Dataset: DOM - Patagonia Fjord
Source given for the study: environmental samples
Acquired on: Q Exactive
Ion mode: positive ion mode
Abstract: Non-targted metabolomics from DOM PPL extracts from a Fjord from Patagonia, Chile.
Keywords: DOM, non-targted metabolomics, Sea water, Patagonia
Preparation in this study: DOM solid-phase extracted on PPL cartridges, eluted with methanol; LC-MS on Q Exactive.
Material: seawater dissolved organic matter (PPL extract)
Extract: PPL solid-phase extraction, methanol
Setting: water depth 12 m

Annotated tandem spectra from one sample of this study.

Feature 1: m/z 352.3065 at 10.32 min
[81.0701   191 [C6H9+]; 83.0857   196 [C6H11+]; 89.0599   999; 95.0856   264 [C7H11+]; 97.0649   194 [C6H9O+]; 107.0703   187 [C4H11O3+]; 113.1326   357 [C8H17+]; 117.0912   469 [C6H13O2+]; 123.0805   195; 125.0963   193 [C8H13O+]; 138.0492   215; 147.1018   280 [C7H15O3+]; 159.1167   245 [C12H15+]; 171.1747   715 [C11H23O+]; 183.1382   440 [C11H19O2+]; 229.2166   590; 335.2791   560 [C18H39O5+]; 352.3014   258]
Assignment: C18H42NO5+; most likely C18H38O5 as [M+NH4]+. No structure assigned. Class: Organooxygen compounds. Estimated probability 0.98.

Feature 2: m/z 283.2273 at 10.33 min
[81.0701   301 [C6H9+]; 83.0858   141 [C6H11+]; 93.0700   177 [C7H9+]; 95.0856   371 [C7H11+]; 97.0649   195 [C6H9O+]; 107.0856   230 [C8H11+]; 109.1013   230 [C8H13+]; 111.0805   103 [C7H11O+]; 119.0856   87 [C9H11+]; 121.1013   361; 123.1170   109 [C9H15+]; 125.0962   106 [C8H13O+]; 133.1012   140; 135.1169   218 [C10H15+]; 147.1169   202 [C11H15+]; 229.1953   159 [C17H25+]; 247.2061   210 [C17H27O+]; 265.2165   999 [C17H29O2+]]
Assignment: Level 3: related to FA 18:2;O, with -CH2 (-14.0157 Da). (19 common, 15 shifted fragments) Formula C17H30O3, [M+H]+. Most simply one CH2 fewer (demethylated form or lower homolog), position undetermined. The scaffold is a hypothesis.

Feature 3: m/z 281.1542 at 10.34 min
[81.0701   76 [C6H9+]; 93.0699   46 [C7H9+]; 95.0856   77 [C7H11+]; 105.0337   50 [C7H5O+]; 107.0856   64 [C8H11+]; 109.0649   46 [C7H9O+]; 109.1014   66 [C8H13+]; 111.0806   46 [C7H11O+]; 119.0857   69 [C9H11+]; 121.1012   56; 123.0806   57; 133.1014   46; 147.1171   53 [C11H15+]; 175.0755   999 [C11H11O2+]; 235.1126   48 [C17H15O+]; 249.1849   96; 263.1433   859 [C19H19O+]; 281.1540   495 [C19H21O2+ (precursor)]]
Assignment: C19H21O2+; most likely C19H20O2 as [M+H]+. No structure assigned. Estimated probability 0.84.
